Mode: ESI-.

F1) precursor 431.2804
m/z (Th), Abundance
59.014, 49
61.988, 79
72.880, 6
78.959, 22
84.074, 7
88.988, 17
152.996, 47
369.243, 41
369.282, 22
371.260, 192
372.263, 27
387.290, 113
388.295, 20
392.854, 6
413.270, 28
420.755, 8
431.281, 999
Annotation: The ion is C26H39O5-. CE 27.5.
Peak assignments: m/z 59.014 C2H3O2-; m/z 88.988 C2HO4-; m/z 369.243 C24H33O3- (loss of C2H6O2); m/z 369.282 C25H37O2- (loss of CH2O3); m/z 371.260 C24H35O3- (loss of C2H4O2); m/z 387.290 C25H39O3- (loss of CO2); m/z 413.270 C26H37O4- (loss of H2O); m/z 431.281 C26H39O5- precursor

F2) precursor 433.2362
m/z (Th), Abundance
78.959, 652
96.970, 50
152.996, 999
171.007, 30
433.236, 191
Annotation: Likely formula C21H39O7P ([M-H]-, ion C21H38O7P-). Likely class: Glycerophospholipids. CE 27.5.
Peak assignments: m/z 78.959 O3P-; m/z 96.970 H2O4P-; m/z 152.996 C3H6O5P-; m/z 433.236 C21H38O7P- precursor

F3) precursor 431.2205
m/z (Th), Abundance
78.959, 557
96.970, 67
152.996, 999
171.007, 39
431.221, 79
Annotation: Lipid LPA 18:3 (C21H37O7P, [M-H]-); chains and positions are not fixed. CE 27.5.
Peak assignments: m/z 78.959 O3P-; m/z 96.970 H2O4P-; m/z 152.996 C3H6O5P-; m/z 431.221 C21H36O7P- precursor

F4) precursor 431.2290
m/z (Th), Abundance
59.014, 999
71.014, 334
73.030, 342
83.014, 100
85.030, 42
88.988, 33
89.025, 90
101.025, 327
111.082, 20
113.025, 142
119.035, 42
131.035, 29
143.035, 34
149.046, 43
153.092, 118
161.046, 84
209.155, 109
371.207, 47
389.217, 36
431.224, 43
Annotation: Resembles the [M+CH3COO]- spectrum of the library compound (CC(O)C=CC1C(C)C(OC2OC(CO)C(O)C(O)C2O)C(O)CC1(C)C, m/z 449.2392); the precursor differs by -H2O. That gives C21H35O9-. The scaffold is a hypothesis. CE 27.5.
Peak assignments: m/z 59.014 C2H3O2-; m/z 71.014 C3H3O2-; m/z 73.030 C3H5O2-; m/z 83.014 C4H3O2-; m/z 85.030 C4H5O2-; m/z 89.025 C3H5O3-; m/z 101.025 C4H5O3-; m/z 113.025 C5H5O3-; m/z 143.035 C6H7O4-; m/z 161.046 C6H9O5-; m/z 209.155 C13H21O2-; m/z 371.207 C19H31O7- (loss of C2H4O2); m/z 389.217 C19H33O8- (loss of C2H2O)

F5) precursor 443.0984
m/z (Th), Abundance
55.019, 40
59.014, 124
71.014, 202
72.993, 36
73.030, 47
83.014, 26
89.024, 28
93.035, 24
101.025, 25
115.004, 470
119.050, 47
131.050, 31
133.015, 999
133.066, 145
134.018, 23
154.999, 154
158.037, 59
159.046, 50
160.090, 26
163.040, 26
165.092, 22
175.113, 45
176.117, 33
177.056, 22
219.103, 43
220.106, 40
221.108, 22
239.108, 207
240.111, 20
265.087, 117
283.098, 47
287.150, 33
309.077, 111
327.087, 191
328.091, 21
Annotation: Likely formula C22H20O10 ([M-H]-, ion C22H19O10-). CE 27.5.
Peak assignments: m/z 55.019 C3H3O-; m/z 59.014 C2H3O2-; m/z 71.014 C3H3O2-; m/z 73.030 C3H5O2-; m/z 115.004 C4H3O4-; m/z 119.050 C8H7O-; m/z 133.015 C4H5O5-; m/z 133.066 C9H9O-; m/z 159.046 C10H7O2-; m/z 239.108 C16H15O2-; m/z 265.087 C17H13O3-; m/z 283.098 C17H15O4-; m/z 309.077 C18H13O5-; m/z 327.087 C18H15O6-

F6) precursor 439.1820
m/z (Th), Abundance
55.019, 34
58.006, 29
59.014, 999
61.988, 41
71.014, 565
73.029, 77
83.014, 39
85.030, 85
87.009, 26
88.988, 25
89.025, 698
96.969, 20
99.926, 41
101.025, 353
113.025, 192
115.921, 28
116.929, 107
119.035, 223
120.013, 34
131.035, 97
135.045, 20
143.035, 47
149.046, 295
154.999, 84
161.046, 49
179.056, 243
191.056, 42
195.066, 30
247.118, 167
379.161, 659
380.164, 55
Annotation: The ion is C18H31O12-. CE 27.5.
Peak assignments: m/z 59.014 C2H3O2-; m/z 71.014 C3H3O2-; m/z 73.029 C3H5O2-; m/z 85.030 C4H5O2-; m/z 89.025 C3H5O3-; m/z 101.025 C4H5O3-; m/z 113.025 C5H5O3-; m/z 119.035 C4H7O4-; m/z 131.035 C5H7O4-; m/z 143.035 C6H7O4-; m/z 149.046 C5H9O5-; m/z 161.046 C6H9O5-; m/z 179.056 C6H11O6-; m/z 191.056 C7H11O6-; m/z 247.118 C11H19O6-; m/z 379.161 C16H27O10- (loss of C2H4O2)

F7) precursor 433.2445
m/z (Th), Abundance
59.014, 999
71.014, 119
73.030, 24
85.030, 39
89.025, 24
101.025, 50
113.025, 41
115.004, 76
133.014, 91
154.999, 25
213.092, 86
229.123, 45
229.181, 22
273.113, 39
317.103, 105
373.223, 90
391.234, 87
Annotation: The ion is C21H37O9-. CE 27.5.
Peak assignments: m/z 59.014 C2H3O2-; m/z 71.014 C3H3O2-; m/z 101.025 C4H5O3-; m/z 113.025 C5H5O3-; m/z 115.004 C4H3O4-; m/z 133.014 C4H5O5-; m/z 213.092 C14H13O2-; m/z 229.123 C15H17O2-; m/z 373.223 C19H33O7- (loss of C2H4O2); m/z 391.234 C19H35O8- (loss of C2H2O)

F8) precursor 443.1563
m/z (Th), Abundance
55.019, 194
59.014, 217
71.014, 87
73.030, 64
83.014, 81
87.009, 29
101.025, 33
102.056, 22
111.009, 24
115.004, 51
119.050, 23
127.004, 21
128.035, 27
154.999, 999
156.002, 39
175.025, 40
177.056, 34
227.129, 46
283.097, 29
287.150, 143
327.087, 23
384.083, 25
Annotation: Likely formula C20H28O11 ([M-H]-, ion C20H27O11-). CE 27.5.
Peak assignments: m/z 55.019 C3H3O-; m/z 59.014 C2H3O2-; m/z 71.014 C3H3O2-; m/z 73.030 C3H5O2-; m/z 83.014 C4H3O2-; m/z 115.004 C4H3O4-; m/z 175.025 C6H7O6-; m/z 227.129 C12H19O4-; m/z 287.150 C14H23O6-

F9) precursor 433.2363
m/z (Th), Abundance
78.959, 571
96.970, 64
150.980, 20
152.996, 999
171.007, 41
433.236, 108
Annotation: Likely formula C21H39O7P ([M-H]-, ion C21H38O7P-). Likely class: Glycerophospholipids. CE 27.5.
Peak assignments: m/z 78.959 O3P-; m/z 96.970 H2O4P-; m/z 152.996 C3H6O5P-; m/z 171.007 C3H8O6P-; m/z 433.236 C21H38O7P- precursor

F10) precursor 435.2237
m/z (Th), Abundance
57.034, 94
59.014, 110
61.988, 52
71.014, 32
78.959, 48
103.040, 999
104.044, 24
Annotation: The ion is C20H35O10-. CE 27.5.
Peak assignments: m/z 57.034 C3H5O-; m/z 59.014 C2H3O2-; m/z 103.040 C4H7O3-

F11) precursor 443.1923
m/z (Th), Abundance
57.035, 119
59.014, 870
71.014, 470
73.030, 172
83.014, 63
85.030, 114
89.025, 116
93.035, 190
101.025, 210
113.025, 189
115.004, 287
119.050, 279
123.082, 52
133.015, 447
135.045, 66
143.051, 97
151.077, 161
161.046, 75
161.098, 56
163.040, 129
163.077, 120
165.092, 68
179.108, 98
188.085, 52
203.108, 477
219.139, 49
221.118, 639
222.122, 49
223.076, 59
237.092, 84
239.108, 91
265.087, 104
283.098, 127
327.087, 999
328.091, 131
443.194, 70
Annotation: The ion is C21H31O10-. CE 27.5.
Peak assignments: m/z 57.035 C3H5O-; m/z 59.014 C2H3O2-; m/z 71.014 C3H3O2-; m/z 73.030 C3H5O2-; m/z 83.014 C4H3O2-; m/z 85.030 C4H5O2-; m/z 89.025 C3H5O3-; m/z 93.035 C6H5O-; m/z 101.025 C4H5O3-; m/z 113.025 C5H5O3-; m/z 115.004 C4H3O4-; m/z 119.050 C8H7O-; m/z 123.082 C8H11O-; m/z 133.015 C4H5O5-; m/z 135.045 C8H7O2-; m/z 143.051 C10H7O-; m/z 151.077 C9H11O2-; m/z 161.046 C6H9O5-; m/z 161.098 C11H13O-; m/z 163.040 C9H7O3-; m/z 163.077 C10H11O2-; m/z 165.092 C10H13O2-; m/z 179.108 C11H15O2-; m/z 203.108 C13H15O2-; m/z 219.139 C14H19O2-; m/z 221.118 C13H17O3-; m/z 223.076 C15H11O2-; m/z 237.092 C16H13O2-; m/z 239.108 C16H15O2-; m/z 327.087 C18H15O6-; m/z 443.194 C21H31O10- precursor

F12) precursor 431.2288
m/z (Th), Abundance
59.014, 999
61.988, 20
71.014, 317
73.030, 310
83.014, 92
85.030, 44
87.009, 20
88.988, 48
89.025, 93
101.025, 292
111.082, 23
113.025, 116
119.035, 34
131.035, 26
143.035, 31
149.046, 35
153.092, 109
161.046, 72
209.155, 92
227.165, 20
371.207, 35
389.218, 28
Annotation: Level 3: related to the [M+CH3COO]- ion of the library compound, CC(O)C=CC1C(C)C(OC2OC(CO)C(O)C(O)C2O)C(O)CC1(C)C, with -H2O (-18.0106 Da). That gives C21H35O9-. Treat the relationship as a lead only. CE 27.5.
Peak assignments: m/z 59.014 C2H3O2-; m/z 71.014 C3H3O2-; m/z 73.030 C3H5O2-; m/z 83.014 C4H3O2-; m/z 85.030 C4H5O2-; m/z 89.025 C3H5O3-; m/z 101.025 C4H5O3-; m/z 113.025 C5H5O3-; m/z 143.035 C6H7O4-; m/z 161.046 C6H9O5-; m/z 209.155 C13H21O2-; m/z 227.165 C13H23O3-; m/z 371.207 C19H31O7- (loss of C2H4O2); m/z 389.218 C19H33O8- (loss of C2H2O)

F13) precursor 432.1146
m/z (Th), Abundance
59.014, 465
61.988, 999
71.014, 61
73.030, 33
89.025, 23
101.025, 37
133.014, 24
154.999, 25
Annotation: Formula only (level 4): ion C17H22NO12-; adduct uncertain. CE 27.5.
Peak assignments: m/z 59.014 C2H3O2-; m/z 71.014 C3H3O2-

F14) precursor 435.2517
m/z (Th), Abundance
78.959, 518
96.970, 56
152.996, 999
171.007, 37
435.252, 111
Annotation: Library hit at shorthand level: LPA 18:1 | C21H41O7P | [M-H]-. The chain is known only by its carbons and double bonds. Class: lysophosphatidic acid. CE 27.5.
Peak assignments: m/z 78.959 O3P-; m/z 96.970 H2O4P-; m/z 152.996 C3H6O5P-; m/z 171.007 C3H8O6P-; m/z 435.252 C21H40O7P- precursor

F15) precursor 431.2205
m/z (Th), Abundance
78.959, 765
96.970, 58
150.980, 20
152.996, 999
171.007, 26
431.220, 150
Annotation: Lipid LPA 18:3 (C21H37O7P, [M-H]-); chains and positions are not fixed. CE 27.5.
Peak assignments: m/z 78.959 O3P-; m/z 96.970 H2O4P-; m/z 152.996 C3H6O5P-; m/z 431.220 C21H36O7P- precursor

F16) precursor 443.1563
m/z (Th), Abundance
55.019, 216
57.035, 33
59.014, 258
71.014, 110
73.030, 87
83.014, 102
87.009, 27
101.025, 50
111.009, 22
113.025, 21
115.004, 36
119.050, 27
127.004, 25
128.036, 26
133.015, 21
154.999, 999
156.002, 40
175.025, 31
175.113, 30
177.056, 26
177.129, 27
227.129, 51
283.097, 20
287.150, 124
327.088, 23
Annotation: Likely formula C20H28O11 ([M-H]-, ion C20H27O11-). CE 27.5.
Peak assignments: m/z 55.019 C3H3O-; m/z 59.014 C2H3O2-; m/z 71.014 C3H3O2-; m/z 73.030 C3H5O2-; m/z 83.014 C4H3O2-; m/z 101.025 C4H5O3-; m/z 227.129 C12H19O4-; m/z 287.150 C14H23O6-

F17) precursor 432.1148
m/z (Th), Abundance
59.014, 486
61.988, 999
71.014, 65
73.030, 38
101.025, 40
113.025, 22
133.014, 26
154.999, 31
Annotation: Precursor ion composition C17H22NO12-; no structure assigned. CE 27.5.
Peak assignments: m/z 59.014 C2H3O2-; m/z 71.014 C3H3O2-; m/z 101.025 C4H5O3-

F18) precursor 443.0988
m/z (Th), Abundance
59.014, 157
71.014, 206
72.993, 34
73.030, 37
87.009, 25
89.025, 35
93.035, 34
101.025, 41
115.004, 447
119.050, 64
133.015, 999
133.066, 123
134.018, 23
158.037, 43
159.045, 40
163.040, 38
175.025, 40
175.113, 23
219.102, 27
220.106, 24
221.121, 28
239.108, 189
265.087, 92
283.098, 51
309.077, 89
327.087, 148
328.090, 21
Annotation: Likely formula C22H20O10 ([M-H]-, ion C22H19O10-). CE 27.5.
Peak assignments: m/z 59.014 C2H3O2-; m/z 71.014 C3H3O2-; m/z 101.025 C4H5O3-; m/z 115.004 C4H3O4-; m/z 119.050 C8H7O-; m/z 133.015 C4H5O5-; m/z 133.066 C9H9O-; m/z 159.045 C10H7O2-; m/z 175.025 C6H7O6-; m/z 239.108 C16H15O2-; m/z 265.087 C17H13O3-; m/z 283.098 C17H15O4-; m/z 309.077 C18H13O5-; m/z 327.087 C18H15O6-

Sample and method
Species named by the depositors: Carica papaya
Instrument: Q Exactive
Data set: Reference metabolome of Carica papaya, several tissues, redundant spectra removed
